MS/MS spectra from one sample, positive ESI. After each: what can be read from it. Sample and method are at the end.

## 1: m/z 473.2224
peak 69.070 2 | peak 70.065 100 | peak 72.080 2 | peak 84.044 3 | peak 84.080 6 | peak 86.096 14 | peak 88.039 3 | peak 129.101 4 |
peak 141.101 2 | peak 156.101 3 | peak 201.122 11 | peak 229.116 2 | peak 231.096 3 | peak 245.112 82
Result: Ion formula C20H33N4O9+; adduct and structure open. Likely class: Polypeptides. Estimated probability 0.99. RT 205 s.
Fragment ions: 245.112 = C10H17N2O5+; 201.122 = C9H17N2O3+; 86.096 = C5H12N+; 84.080 = C5H10N+; 70.065 = C4H8N+

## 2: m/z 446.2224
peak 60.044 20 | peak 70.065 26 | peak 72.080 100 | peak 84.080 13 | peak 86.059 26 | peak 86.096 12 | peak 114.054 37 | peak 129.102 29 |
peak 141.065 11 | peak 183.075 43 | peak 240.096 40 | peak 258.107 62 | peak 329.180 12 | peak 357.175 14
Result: Likely formula C18H31N5O8 ([M+H]+, ion C18H32N5O8+). Likely class: Polypeptides. Estimated probability 0.99. RT 206 s.
Fragment ions: 357.175 = C15H25N4O6+ (loss of C3H7NO2); 329.180 = C14H25N4O5+ (loss of C4H7NO3); 258.107 = C10H16N3O5+ (loss of C8H16N2O3); 240.096 = C10H14N3O4+; 183.075 = C8H11N2O3+; 141.065 = C6H9N2O2+; 129.102 = C6H13N2O+; 114.054 = C5H8NO2+; 86.096 = C5H12N+; 86.059 = C4H8NO+; 84.080 = C5H10N+; 72.080 = C4H10N+; 70.065 = C4H8N+; 60.044 = C2H6NO+
Candidates for C18H31N5O8 [M+H]+, with the chance of each: CC(=O)NC(C)C(=O)NC(CO)C(=O)NCC(=O)NC(C(=O)NC(C)C(=O)O)C(C)C (in silico) 16%; none of these 84%

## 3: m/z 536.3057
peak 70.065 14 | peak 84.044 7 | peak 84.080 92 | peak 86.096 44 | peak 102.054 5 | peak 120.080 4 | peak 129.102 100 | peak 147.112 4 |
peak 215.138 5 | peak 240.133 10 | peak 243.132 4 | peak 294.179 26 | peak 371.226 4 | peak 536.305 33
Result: Likely formula C26H41N5O7 ([M+H]+, ion C26H42N5O7+). Estimated probability 0.98. RT 209 s.
Fragment ions: 536.305 = C26H42N5O7+ (precursor); 371.226 = C17H31N4O5+ (loss of C9H11NO2); 294.179 = C15H24N3O3+; 243.132 = C11H19N2O4+; 240.133 = C11H18N3O3+; 215.138 = C10H19N2O3+; 129.102 = C6H13N2O+; 120.080 = C8H10N+; 102.054 = C4H8NO2+; 86.096 = C5H12N+; 84.080 = C5H10N+; 84.044 = C4H6NO+; 70.065 = C4H8N+
Candidates for C26H41N5O7 [M+H]+, with the chance of each: CCC(C)C(N)C(=O)NC(CCC(=O)O)C(=O)NC(CCCCN)C(=O)NC(Cc1ccccc1)C(=O)O (in silico) 20%; none of these 80%

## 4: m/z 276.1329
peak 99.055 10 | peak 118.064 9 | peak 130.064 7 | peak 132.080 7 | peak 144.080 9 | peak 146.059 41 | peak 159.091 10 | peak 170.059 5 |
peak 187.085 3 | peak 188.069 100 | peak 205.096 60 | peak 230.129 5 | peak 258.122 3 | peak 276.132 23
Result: Ion formula C14H18N3O3+; adduct and structure open. Likely class: Carboxylic acids and derivatives. Estimated probability 1.00. RT 210 s.
Fragment ions: 276.132 = C14H18N3O3+ (precursor); 230.129 = C13H16N3O+ (loss of CH2O2); 205.096 = C11H13N2O2+ (loss of C3H5NO); 188.069 = C11H10NO2+ (loss of C3H8N2O); 170.059 = C11H8NO+ (loss of C3H10N2O2); 159.091 = C10H11N2+ (loss of C4H7NO3); 146.059 = C9H8NO+ (loss of C5H10N2O2); 144.080 = C10H10N+ (loss of C4H8N2O3); 132.080 = C9H10N+ (loss of C5H8N2O3); 130.064 = C9H8N+ (loss of C5H10N2O3); 118.064 = C8H8N+ (loss of C6H10N2O3); 99.055 = C4H7N2O+ (loss of C10H11NO2)

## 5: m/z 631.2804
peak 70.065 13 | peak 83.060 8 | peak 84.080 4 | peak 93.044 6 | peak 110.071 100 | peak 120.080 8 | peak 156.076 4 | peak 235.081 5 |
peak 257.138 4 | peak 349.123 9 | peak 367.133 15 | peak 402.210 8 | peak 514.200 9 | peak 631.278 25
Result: Likely formula C28H38N8O9 ([M+H]+, ion C28H39N8O9+). Likely class: Polypeptides. Estimated probability 0.99. RT 210 s.
Fragment ions: 631.278 = C28H39N8O9+ (precursor); 514.200 = C23H28N7O7+ (loss of C5H11NO2); 367.133 = C14H19N6O6+; 156.076 = C6H10N3O2+; 120.080 = C8H10N+; 110.071 = C5H8N3+; 93.044 = C5H5N2+; 83.060 = C4H7N2+; 70.065 = C4H8N+
Candidates for C28H38N8O9 [M+H]+, with the chance of each: CC(C)C(NC(=O)C(Cc1ccccc1)NC(=O)C(Cc1cnc[nH]1)NC(=O)C(CC(=O)O)NC(=O)C(N)CC(N)=O)C(=O)O (in silico) 21%; none of these 79%

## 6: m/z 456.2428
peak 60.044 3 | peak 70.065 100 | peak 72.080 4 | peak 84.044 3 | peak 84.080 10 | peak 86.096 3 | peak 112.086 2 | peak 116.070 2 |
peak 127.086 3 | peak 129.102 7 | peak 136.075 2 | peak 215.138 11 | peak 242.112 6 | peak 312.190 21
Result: Likely formula C20H33N5O7 ([M+H]+, ion C20H34N5O7+). Estimated probability 1.00. RT 210 s.
Fragment ions: 312.190 = C15H26N3O4+ (loss of C5H8N2O3); 242.112 = C10H16N3O4+; 215.138 = C10H19N2O3+; 129.102 = C6H13N2O+; 84.080 = C5H10N+; 70.065 = C4H8N+
Candidates for C20H33N5O7 [M+H]+, with the chance of each: CC(C)C(NC(=O)C1CCCN1C(=O)C1CCCN1C(=O)CNC(=O)C(N)CO)C(=O)O (in silico) 12%; none of these 88%

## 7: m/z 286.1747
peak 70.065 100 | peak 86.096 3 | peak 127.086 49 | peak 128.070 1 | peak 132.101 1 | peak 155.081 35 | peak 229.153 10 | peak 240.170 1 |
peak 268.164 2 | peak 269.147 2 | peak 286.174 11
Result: Likely formula C13H23N3O4 ([M+H]+, ion C13H24N3O4+). Estimated probability 0.98. RT 211 s.
Fragment ions: 286.174 = C13H24N3O4+ (precursor); 229.153 = C11H21N2O3+ (loss of C2H3NO); 155.081 = C7H11N2O2+ (loss of C6H13NO2); 127.086 = C6H11N2O+ (loss of C7H13NO3); 70.065 = C4H8N+
Candidates for C13H23N3O4 [M+H]+, with the chance of each: Gly-Pro-Ile, CCC(C)C(NC(=O)C1CCCN1C(=O)CN)C(=O)O 16%; Gly-Pro-Leu, CC(C)CC(NC(=O)C1CCCN1C(=O)CN)C(=O)O 10%; none of these 74%

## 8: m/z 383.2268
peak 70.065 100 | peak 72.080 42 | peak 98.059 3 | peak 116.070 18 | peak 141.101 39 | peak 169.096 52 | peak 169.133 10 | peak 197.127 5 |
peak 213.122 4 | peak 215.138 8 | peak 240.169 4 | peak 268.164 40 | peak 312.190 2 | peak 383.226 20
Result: Likely formula C18H30N4O5 ([M+H]+, ion C18H31N4O5+). Likely class: Polypeptides. Estimated probability 0.99. RT 211 s.
Fragment ions: 383.226 = C18H31N4O5+ (precursor); 268.164 = C13H22N3O3+ (loss of C5H9NO2); 240.169 = C12H22N3O2+ (loss of C6H9NO3); 215.138 = C10H19N2O3+ (loss of C8H12N2O2); 197.127 = C10H17N2O2+ (loss of C8H14N2O3); 169.133 = C9H17N2O+; 169.096 = C8H13N2O2+; 141.101 = C7H13N2O+; 116.070 = C5H10NO2+; 72.080 = C4H10N+; 70.065 = C4H8N+
Candidates for C18H30N4O5 [M+H]+, with the chance of each: CC(N)C(=O)N1CCCC1C(=O)NC(C(=O)N1CCCC1C(=O)O)C(C)C (in silico) 20%; none of these 80%

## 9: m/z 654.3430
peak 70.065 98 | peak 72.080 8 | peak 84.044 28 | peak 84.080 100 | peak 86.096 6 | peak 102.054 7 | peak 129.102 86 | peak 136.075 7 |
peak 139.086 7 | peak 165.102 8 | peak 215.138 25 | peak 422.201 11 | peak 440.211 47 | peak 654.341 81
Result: Likely formula C29H47N7O10 ([M+H]+, ion C29H48N7O10+). Likely class: Polypeptides. Estimated probability 0.94. RT 211 s.
Fragment ions: 654.341 = C29H48N7O10+ (precursor); 440.211 = C19H30N5O7+; 215.138 = C10H19N2O3+; 165.102 = C9H13N2O+; 139.086 = C7H11N2O+; 136.075 = C8H10NO+; 129.102 = C6H13N2O+; 102.054 = C4H8NO2+; 86.096 = C5H12N+; 84.080 = C5H10N+; 84.044 = C4H6NO+; 72.080 = C4H10N+; 70.065 = C4H8N+
Candidates for C29H47N7O10 [M+H]+, with the chance of each: CC(NC(=O)C(CCCCN)NC(=O)C(CCC(=O)O)NC(=O)C1CCC(=O)N1)C(=O)N1CCCC1C(=O)NC(C(=O)O)C(C)C (in silico) 19%; none of these 81%

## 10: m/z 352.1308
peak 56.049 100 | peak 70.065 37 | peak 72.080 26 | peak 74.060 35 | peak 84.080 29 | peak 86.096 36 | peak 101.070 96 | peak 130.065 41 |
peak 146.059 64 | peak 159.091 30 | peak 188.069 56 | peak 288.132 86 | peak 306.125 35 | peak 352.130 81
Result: Likely formula C16H21N3O4S ([M+H]+, ion C16H22N3O4S+). Estimated probability 0.99. RT 214 s.
Fragment ions: 352.130 = C16H22N3O4S+ (precursor); 306.125 = C15H20N3O2S+ (loss of CH2O2); 288.132 = C15H18N3O3+ (loss of CH4OS); 188.069 = C11H10NO2+ (loss of C5H12N2O2S); 159.091 = C10H11N2+ (loss of C6H11NO4S); 146.059 = C9H8NO+; 130.065 = C9H8N+; 101.070 = C4H9N2O+; 86.096 = C5H12N+; 84.080 = C5H10N+; 74.060 = C3H8NO+; 72.080 = C4H10N+; 70.065 = C4H8N+; 56.049 = C3H6N+
Candidates for C16H21N3O4S [M+H]+, with the chance of each: CS(=O)CCC(N)C(=O)NC(Cc1c[nH]c2ccccc12)C(=O)O (in silico) 23%; none of these 77%

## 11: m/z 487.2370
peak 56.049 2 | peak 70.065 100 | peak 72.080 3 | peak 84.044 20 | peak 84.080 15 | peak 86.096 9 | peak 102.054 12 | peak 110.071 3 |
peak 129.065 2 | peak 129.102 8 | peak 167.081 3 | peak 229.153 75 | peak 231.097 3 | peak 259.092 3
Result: Ion formula C21H35N4O9+; adduct and structure open. Likely class: Polypeptides. Estimated probability 1.00. RT 219 s.
Fragment ions: 229.153 = C11H21N2O3+; 129.102 = C6H13N2O+; 102.054 = C4H8NO2+; 86.096 = C5H12N+; 84.080 = C5H10N+; 84.044 = C4H6NO+; 70.065 = C4H8N+

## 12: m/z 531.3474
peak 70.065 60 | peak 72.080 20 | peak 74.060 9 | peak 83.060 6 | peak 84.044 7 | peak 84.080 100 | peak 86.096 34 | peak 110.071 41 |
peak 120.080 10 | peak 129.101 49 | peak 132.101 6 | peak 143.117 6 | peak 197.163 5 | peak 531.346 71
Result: Likely formula C24H46N6O7 ([M+H]+, ion C24H47N6O7+). Estimated probability 0.93. RT 220 s.
Fragment ions: 531.346 = C24H47N6O7+ (precursor); 197.163 = C11H21N2O+; 143.117 = C7H15N2O+; 132.101 = C6H14NO2+; 129.101 = C6H13N2O+; 120.080 = C8H10N+; 110.071 = C5H8N3+; 86.096 = C5H12N+; 84.080 = C5H10N+; 84.044 = C4H6NO+; 83.060 = C4H7N2+; 74.060 = C3H8NO+; 72.080 = C4H10N+; 70.065 = C4H8N+
Candidates for C24H46N6O7 [M+H]+, with the chance of each: CC(C)CC(NC(=O)CNC(=O)C(NC(=O)C(CC(C)C)NC(=O)C(N)CCCCN)C(C)O)C(=O)O (in silico) 7%; CCC(C)C(NC(=O)CNC(=O)C(NC(=O)C(CC(C)C)NC(=O)C(N)CCCCN)C(C)O)C(=O)O (in silico) 3%; none of these 90%

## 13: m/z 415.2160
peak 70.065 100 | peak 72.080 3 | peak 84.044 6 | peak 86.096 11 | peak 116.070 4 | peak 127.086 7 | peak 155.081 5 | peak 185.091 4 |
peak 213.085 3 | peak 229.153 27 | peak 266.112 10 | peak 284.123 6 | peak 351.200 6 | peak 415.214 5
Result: Likely formula C18H30N4O7 ([M+H]+, ion C18H31N4O7+). Likely class: Polypeptides. Estimated probability 1.00. RT 221 s.
Fragment ions: 415.214 = C18H31N4O7+ (precursor); 351.200 = C17H27N4O4+ (loss of CH2O2 + H2O); 284.123 = C12H18N3O5+ (loss of C6H13NO2); 266.112 = C12H16N3O4+ (loss of C6H15NO3); 229.153 = C11H21N2O3+ (loss of C7H10N2O4); 155.081 = C7H11N2O2+; 127.086 = C6H11N2O+; 86.096 = C5H12N+; 84.044 = C4H6NO+; 70.065 = C4H8N+
Candidates for C18H30N4O7 [M+H]+, with the chance of each: CCC(C)C(NC(=O)C1CCCN1C(=O)CNC(=O)C(N)CCC(=O)O)C(=O)O (in silico) 6%; CC(C)CC(NC(=O)C1CCCN1C(=O)CNC(=O)C(N)CCC(=O)O)C(=O)O (in silico) 4%; none of these 90%

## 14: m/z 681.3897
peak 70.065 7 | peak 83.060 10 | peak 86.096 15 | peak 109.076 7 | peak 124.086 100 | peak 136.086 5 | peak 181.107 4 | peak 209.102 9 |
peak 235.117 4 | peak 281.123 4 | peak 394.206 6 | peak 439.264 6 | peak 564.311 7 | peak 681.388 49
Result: Likely formula C31H52N8O9 ([M+H]+, ion C31H53N8O9+). Likely class: Polypeptides. Estimated probability 0.90. RT 222 s.
Fragment ions: 681.388 = C31H53N8O9+ (precursor); 209.102 = C9H13N4O2+; 181.107 = C8H13N4O+; 136.086 = C7H10N3+; 124.086 = C6H10N3+; 109.076 = C6H9N2+; 86.096 = C5H12N+; 83.060 = C4H7N2+; 70.065 = C4H8N+

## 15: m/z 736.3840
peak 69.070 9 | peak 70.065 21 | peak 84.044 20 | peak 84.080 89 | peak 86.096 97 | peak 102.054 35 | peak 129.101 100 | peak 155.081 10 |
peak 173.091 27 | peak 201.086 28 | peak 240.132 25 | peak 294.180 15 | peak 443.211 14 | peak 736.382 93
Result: Likely formula C34H53N7O11 ([M+H]+, ion C34H54N7O11+). Likely class: Carboxylic acids and derivatives. Estimated probability 0.99. RT 222 s.
Fragment ions: 736.382 = C34H54N7O11+ (precursor); 443.211 = C19H31N4O8+; 294.180 = C15H24N3O3+; 240.132 = C11H18N3O3+; 201.086 = C8H13N2O4+; 173.091 = C7H13N2O3+; 155.081 = C7H11N2O2+; 129.101 = C6H13N2O+; 102.054 = C4H8NO2+; 86.096 = C5H12N+; 84.080 = C5H10N+; 84.044 = C4H6NO+; 70.065 = C4H8N+; 69.070 = C5H9+
Candidates for C34H53N7O11 [M+H]+, with the chance of each: CCC(C)C(NC(=O)C(CCC(=O)O)NC(=O)C(C)N)C(=O)NC(CCC(=O)O)C(=O)NC(CCCCN)C(=O)NC(Cc1ccccc1)C(=O)O (in silico) 12%; none of these 88%

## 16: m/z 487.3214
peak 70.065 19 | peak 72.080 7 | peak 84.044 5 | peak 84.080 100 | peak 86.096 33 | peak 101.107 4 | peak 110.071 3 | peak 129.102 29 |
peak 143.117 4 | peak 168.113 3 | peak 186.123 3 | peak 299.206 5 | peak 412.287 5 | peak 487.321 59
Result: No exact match. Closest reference: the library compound, CC(C)CC(N)C(=O)NC(CO)C(=O)NC(CCCCN)C(=O)NC(CC(C)C)C(N)=O ([M+H]+ 459.3289), shifted by +27.9949 (+CO). Ion C22H43N6O6+, neutral C22H42N6O6. The formula is firmer than the structure. RT 223 s.
Fragment ions: 487.321 = C22H43N6O6+ (precursor); 129.102 = C6H13N2O+; 101.107 = C5H13N2+; 86.096 = C5H12N+; 84.080 = C5H10N+; 84.044 = C4H6NO+

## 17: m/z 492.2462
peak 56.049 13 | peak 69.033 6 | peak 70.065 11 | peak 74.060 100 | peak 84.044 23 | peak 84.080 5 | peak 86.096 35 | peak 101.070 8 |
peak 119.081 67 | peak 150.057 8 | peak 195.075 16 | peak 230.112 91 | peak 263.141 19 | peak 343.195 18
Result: Likely formula C20H37N5O7S ([M+H]+, ion C20H38N5O7S+). Estimated probability 0.99. RT 223 s.
Fragment ions: 230.112 = C9H16N3O4+; 195.075 = C9H11N2O3+; 150.057 = C5H12NO2S+; 119.081 = C4H11N2O2+; 101.070 = C4H9N2O+; 86.096 = C5H12N+; 84.080 = C5H10N+; 84.044 = C4H6NO+; 74.060 = C3H8NO+; 70.065 = C4H8N+; 69.033 = C4H5O+; 56.049 = C3H6N+
Candidates for C20H37N5O7S [M+H]+, with the chance of each: CSCCC(NC(=O)C(CC(C)C)NC(=O)C(CCC(N)=O)NC(=O)C(N)C(C)O)C(=O)O (in silico) 11%; CCC(C)C(NC(=O)C(CCC(N)=O)NC(=O)C(N)C(C)O)C(=O)NC(CCSC)C(=O)O (in silico) 7%; none of these 82%

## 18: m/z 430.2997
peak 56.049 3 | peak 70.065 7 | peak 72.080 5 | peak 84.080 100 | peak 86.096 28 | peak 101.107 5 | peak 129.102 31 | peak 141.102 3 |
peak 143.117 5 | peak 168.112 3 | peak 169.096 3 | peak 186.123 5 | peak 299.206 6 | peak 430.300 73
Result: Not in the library, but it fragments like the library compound (CC(C)CC(N)C(=O)NC(CO)C(=O)NC(CCCCN)C(=O)NC(CC(C)C)C(N)=O) offset by -29.0265 = -CH3N. Formula C20H39N5O5, [M+H]+. The formula is firmer than the structure. RT 223 s.
Fragment ions: 430.300 = C20H40N5O5+ (precursor); 169.096 = C8H13N2O2+; 141.102 = C7H13N2O+; 129.102 = C6H13N2O+; 101.107 = C5H13N2+; 86.096 = C5H12N+; 84.080 = C5H10N+; 72.080 = C4H10N+; 56.049 = C3H6N+

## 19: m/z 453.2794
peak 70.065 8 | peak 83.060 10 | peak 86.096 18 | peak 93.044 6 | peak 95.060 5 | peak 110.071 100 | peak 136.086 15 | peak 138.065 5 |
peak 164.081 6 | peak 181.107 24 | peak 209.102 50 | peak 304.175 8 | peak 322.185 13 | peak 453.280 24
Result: Likely formula C21H36N6O5 ([M+H]+, ion C21H37N6O5+). Likely class: Polypeptides. Estimated probability 0.99. RT 224 s.
Fragment ions: 453.280 = C21H37N6O5+ (precursor); 322.185 = C15H24N5O3+ (loss of C6H13NO2); 304.175 = C15H22N5O2+ (loss of C6H15NO3); 209.102 = C9H13N4O2+; 181.107 = C8H13N4O+; 164.081 = C8H10N3O+; 138.065 = C6H8N3O+; 136.086 = C7H10N3+; 110.071 = C5H8N3+; 95.060 = C5H7N2+; 93.044 = C5H5N2+; 86.096 = C5H12N+; 83.060 = C4H7N2+; 70.065 = C4H8N+

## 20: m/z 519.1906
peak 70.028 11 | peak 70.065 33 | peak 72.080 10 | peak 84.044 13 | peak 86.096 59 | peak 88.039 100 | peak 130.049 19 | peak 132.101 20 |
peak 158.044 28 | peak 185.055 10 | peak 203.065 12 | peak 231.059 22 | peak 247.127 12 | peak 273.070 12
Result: Likely formula C20H30N4O12 ([M+H]+, ion C20H31N4O12+). Likely class: Carboxylic acids and derivatives. Estimated probability 1.00. RT 225 s.
Fragment ions: 273.070 = C10H13N2O7+; 247.127 = C10H19N2O5+; 231.059 = C8H11N2O6+; 203.065 = C7H11N2O5+; 185.055 = C7H9N2O4+; 158.044 = C6H8NO4+; 132.101 = C6H14NO2+; 130.049 = C5H8NO3+; 88.039 = C3H6NO2+; 86.096 = C5H12N+; 84.044 = C4H6NO+; 72.080 = C4H10N+; 70.065 = C4H8N+; 70.028 = C3H4NO+
Candidates for C20H30N4O12 [M+H]+, with the chance of each: CCC(C)C(NC(=O)C(CC(=O)O)NC(=O)C(CC(=O)O)NC(=O)C(CC(=O)O)NC(C)=O)C(=O)O (in silico) 15%; none of these 85%

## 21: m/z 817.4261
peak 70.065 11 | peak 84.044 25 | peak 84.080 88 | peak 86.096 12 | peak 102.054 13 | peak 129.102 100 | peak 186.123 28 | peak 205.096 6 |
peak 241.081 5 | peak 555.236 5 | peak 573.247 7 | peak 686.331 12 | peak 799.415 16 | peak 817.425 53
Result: Likely formula C35H60N8O14 ([M+H]+, ion C35H61N8O14+). Estimated probability 0.92. RT 225 s.
Fragment ions: 817.425 = C35H61N8O14+ (precursor); 799.415 = C35H59N8O13+ (loss of H2O); 241.081 = C10H13N2O5+; 205.096 = C11H13N2O2+; 186.123 = C8H16N3O2+; 129.102 = C6H13N2O+; 102.054 = C4H8NO2+; 86.096 = C5H12N+; 84.080 = C5H10N+; 84.044 = C4H6NO+; 70.065 = C4H8N+

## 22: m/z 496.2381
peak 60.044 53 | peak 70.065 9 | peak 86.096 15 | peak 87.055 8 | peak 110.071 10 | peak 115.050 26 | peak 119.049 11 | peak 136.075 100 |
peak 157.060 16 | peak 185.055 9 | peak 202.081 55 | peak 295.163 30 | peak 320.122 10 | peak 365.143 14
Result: Likely formula C22H33N5O8 ([M+H]+, ion C22H34N5O8+). Likely class: Polypeptides. Estimated probability 0.99. RT 226 s.
Fragment ions: 365.143 = C16H21N4O6+ (loss of C6H13NO2); 320.122 = C15H18N3O5+ (loss of C7H16N2O3); 295.163 = C15H23N2O4+; 202.081 = C7H12N3O4+; 185.055 = C7H9N2O4+; 157.060 = C6H9N2O3+; 136.075 = C8H10NO+; 119.049 = C8H7O+; 115.050 = C4H7N2O2+; 110.071 = C5H8N3+; 87.055 = C3H7N2O+; 86.096 = C5H12N+; 70.065 = C4H8N+; 60.044 = C2H6NO+
Candidates for C22H33N5O8 [M+H]+, with the chance of each: CC(C)CC(NC(=O)C(Cc1ccc(O)cc1)NC(=O)C(CC(N)=O)NC(=O)C(N)CO)C(=O)O (in silico) 9%; CCC(C)C(NC(=O)C(Cc1ccc(O)cc1)NC(=O)C(CC(N)=O)NC(=O)C(N)CO)C(=O)O (in silico) 6%; none of these 85%

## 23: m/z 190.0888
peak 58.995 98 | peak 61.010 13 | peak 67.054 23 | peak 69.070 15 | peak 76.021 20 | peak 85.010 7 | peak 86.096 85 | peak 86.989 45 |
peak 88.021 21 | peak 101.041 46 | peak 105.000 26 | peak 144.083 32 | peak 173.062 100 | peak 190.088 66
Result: Likely formula C8H15NO2S ([M+H]+, ion C8H16NO2S+). Likely class: Carboxylic acids and derivatives. Estimated probability 1.00. RT 227 s.
Fragment ions: 190.088 = C8H16NO2S+ (precursor); 173.062 = C8H13O2S+ (loss of NH3); 144.083 = C7H14NS+ (loss of CH2O2); 105.000 = C3H5O2S+ (loss of C5H11N); 101.041 = C5H9S+ (loss of C3H7NO2); 88.021 = C3H6NS+ (loss of C5H10O2); 86.989 = C3H3OS+ (loss of C5H13NO); 86.096 = C5H12N+ (loss of C3H4O2S); 85.010 = C4H5S+ (loss of C4H11NO2); 76.021 = C2H6NS+ (loss of C6H10O2); 69.070 = C5H9+ (loss of C3H7NO2S); 67.054 = C5H7+ (loss of C3H9NO2S); 61.010 = C2H5S+ (loss of C6H11NO2); 58.995 = C2H3S+ (loss of C6H13NO2)
Candidates for C8H15NO2S [M+H]+, with the chance of each: 2-(2-methylpropyl)-1,3-thiazolidine-4-carboxylic acid, CC(C)CC1NC(C(=O)O)CS1 35%; 2-butyl-1,3-thiazolidine-4-carboxylic acid, CCCCC1NC(C(=O)O)CS1 17%; 2-butan-2-yl-1,3-thiazolidine-4-carboxylic acid, CCC(C)C1NC(C(=O)O)CS1 3%; none of these 45%

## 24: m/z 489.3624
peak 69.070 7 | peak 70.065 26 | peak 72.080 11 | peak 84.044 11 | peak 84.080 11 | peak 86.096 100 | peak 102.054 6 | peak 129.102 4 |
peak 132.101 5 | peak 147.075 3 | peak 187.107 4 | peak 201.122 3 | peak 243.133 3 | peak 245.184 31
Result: Ion formula C24H49N4O6+; adduct and structure open. Likely class: Carboxylic acids and derivatives. Estimated probability 0.98. RT 228 s.
Fragment ions: 245.184 = C12H25N2O3+; 132.101 = C6H14NO2+; 102.054 = C4H8NO2+; 86.096 = C5H12N+; 84.080 = C5H10N+; 84.044 = C4H6NO+; 72.080 = C4H10N+; 70.065 = C4H8N+; 69.070 = C5H9+
Candidates for C12H24N2O3 [2M+H]+, with the chance of each: H-Leu-Ile-OH, CCC(C)C(NC(=O)C(N)CC(C)C)C(=O)O 27%; Leucylleucine, CC(C)CC(N)C(=O)NC(CC(C)C)C(=O)O 13%; Isoleucylisoleucine, CCC(C)C(N)C(=O)NC(C(=O)O)C(C)CC 11%; H-Ile-Leu-OH, CCC(C)C(N)C(=O)NC(CC(C)C)C(=O)O 9%; none of these 40%

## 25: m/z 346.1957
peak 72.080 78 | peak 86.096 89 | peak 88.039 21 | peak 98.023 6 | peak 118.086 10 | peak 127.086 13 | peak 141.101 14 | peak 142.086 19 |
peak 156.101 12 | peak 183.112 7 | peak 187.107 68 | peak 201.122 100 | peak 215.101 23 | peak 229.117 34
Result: Likely formula C15H27N3O6 ([M+H]+, ion C15H28N3O6+). Likely class: Polypeptides. Estimated probability 0.96. RT 229 s.
Fragment ions: 229.117 = C10H17N2O4+ (loss of C5H11NO2); 215.101 = C9H15N2O4+ (loss of C6H13NO2); 201.122 = C9H17N2O3+ (loss of C6H11NO3); 187.107 = C8H15N2O3+ (loss of C7H13NO3); 183.112 = C9H15N2O2+ (loss of C6H13NO4); 156.101 = C8H14NO2+ (loss of C7H14N2O4); 142.086 = C7H12NO2+; 141.101 = C7H13N2O+; 127.086 = C6H11N2O+; 118.086 = C5H12NO2+; 98.023 = C4H4NO2+; 88.039 = C3H6NO2+; 86.096 = C5H12N+; 72.080 = C4H10N+
Candidates for C15H27N3O6 [M+H]+, with the chance of each: Val-Asp-Ile, CCC(C)C(NC(=O)C(CC(=O)O)NC(=O)C(N)C(C)C)C(=O)O 9%; Val-Asp-Leu, CC(C)CC(NC(=O)C(CC(=O)O)NC(=O)C(N)C(C)C)C(=O)O 7%; none of these 84%

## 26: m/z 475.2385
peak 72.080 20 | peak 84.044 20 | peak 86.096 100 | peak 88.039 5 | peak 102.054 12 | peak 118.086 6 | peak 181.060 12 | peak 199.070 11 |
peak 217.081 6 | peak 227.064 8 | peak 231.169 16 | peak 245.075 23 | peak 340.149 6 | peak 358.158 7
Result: Likely formula C20H34N4O9 ([M+H]+, ion C20H35N4O9+). Likely class: Polypeptides. Estimated probability 0.99. RT 230 s.
Fragment ions: 358.158 = C15H24N3O7+ (loss of C5H11NO2); 340.149 = C15H22N3O6+ (loss of C5H13NO3); 245.075 = C9H13N2O6+; 231.169 = C11H23N2O3+; 227.064 = C9H11N2O5+; 217.081 = C8H13N2O5+; 199.070 = C8H11N2O4+; 181.060 = C8H9N2O3+; 118.086 = C5H12NO2+; 102.054 = C4H8NO2+; 88.039 = C3H6NO2+; 86.096 = C5H12N+; 84.044 = C4H6NO+; 72.080 = C4H10N+

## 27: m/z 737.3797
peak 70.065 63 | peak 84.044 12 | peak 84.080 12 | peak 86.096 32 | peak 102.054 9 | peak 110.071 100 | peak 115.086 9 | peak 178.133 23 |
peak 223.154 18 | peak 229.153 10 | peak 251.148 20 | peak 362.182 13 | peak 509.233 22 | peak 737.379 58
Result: Likely formula C33H52N8O11 ([M+H]+, ion C33H53N8O11+). Likely class: Polypeptides. Estimated probability 0.97. RT 230 s.
Fragment ions: 737.379 = C33H53N8O11+ (precursor); 229.153 = C11H21N2O3+; 223.154 = C11H19N4O+; 178.133 = C10H16N3+; 115.086 = C5H11N2O+; 110.071 = C5H8N3+; 102.054 = C4H8NO2+; 86.096 = C5H12N+; 84.080 = C5H10N+; 84.044 = C4H6NO+; 70.065 = C4H8N+

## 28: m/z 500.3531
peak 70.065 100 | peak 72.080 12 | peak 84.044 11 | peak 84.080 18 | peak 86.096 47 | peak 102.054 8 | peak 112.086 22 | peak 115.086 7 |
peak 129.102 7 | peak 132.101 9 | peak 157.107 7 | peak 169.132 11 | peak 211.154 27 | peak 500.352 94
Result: Likely formula C23H45N7O5 ([M+H]+, ion C23H46N7O5+). Estimated probability 0.97. RT 232 s.
Fragment ions: 500.352 = C23H46N7O5+ (precursor); 211.154 = C10H19N4O+; 169.132 = C9H17N2O+; 157.107 = C6H13N4O+; 132.101 = C6H14NO2+; 129.102 = C6H13N2O+; 115.086 = C5H11N2O+; 112.086 = C5H10N3+; 102.054 = C4H8NO2+; 86.096 = C5H12N+; 84.080 = C5H10N+; 84.044 = C4H6NO+; 72.080 = C4H10N+; 70.065 = C4H8N+

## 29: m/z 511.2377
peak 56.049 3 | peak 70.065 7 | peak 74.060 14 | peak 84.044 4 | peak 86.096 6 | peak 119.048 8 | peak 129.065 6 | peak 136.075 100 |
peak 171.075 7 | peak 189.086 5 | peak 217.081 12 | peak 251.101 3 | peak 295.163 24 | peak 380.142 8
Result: Likely formula C23H34N4O9 ([M+H]+, ion C23H35N4O9+). Likely class: Polypeptides. Estimated probability 0.97. RT 235 s.
Fragment ions: 380.142 = C17H22N3O7+ (loss of C6H13NO2); 295.163 = C15H23N2O4+; 217.081 = C8H13N2O5+; 189.086 = C7H13N2O4+; 171.075 = C7H11N2O3+; 136.075 = C8H10NO+; 129.065 = C5H9N2O2+; 119.048 = C8H7O+; 86.096 = C5H12N+; 84.044 = C4H6NO+; 74.060 = C3H8NO+; 70.065 = C4H8N+
Candidates for C23H34N4O9 [M+H]+, with the chance of each: CC(C)CC(NC(=O)C(Cc1ccc(O)cc1)NC(=O)C(CC(=O)O)NC(=O)C(N)C(C)O)C(=O)O (in silico) 6%; CCC(C)C(NC(=O)C(Cc1ccc(O)cc1)NC(=O)C(CC(=O)O)NC(=O)C(N)C(C)O)C(=O)O (in silico) 6%; none of these 88%

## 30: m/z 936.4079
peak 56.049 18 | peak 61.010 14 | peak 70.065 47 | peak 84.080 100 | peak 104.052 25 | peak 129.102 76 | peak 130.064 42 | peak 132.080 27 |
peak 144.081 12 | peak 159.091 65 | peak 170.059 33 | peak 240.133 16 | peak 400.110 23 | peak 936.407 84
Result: Likely formula C41H61N9O14S ([M+H]+, ion C41H62N9O14S+). Estimated probability 0.91. RT 239 s.
Fragment ions: 936.407 = C41H62N9O14S+ (precursor); 159.091 = C10H11N2+; 144.081 = C10H10N+; 132.080 = C9H10N+; 130.064 = C9H8N+; 129.102 = C6H13N2O+; 104.052 = C4H10NS+; 84.080 = C5H10N+; 70.065 = C4H8N+; 61.010 = C2H5S+; 56.049 = C3H6N+

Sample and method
Organism or sample type: Homo sapiens
Instrument: Q Exactive
Sample: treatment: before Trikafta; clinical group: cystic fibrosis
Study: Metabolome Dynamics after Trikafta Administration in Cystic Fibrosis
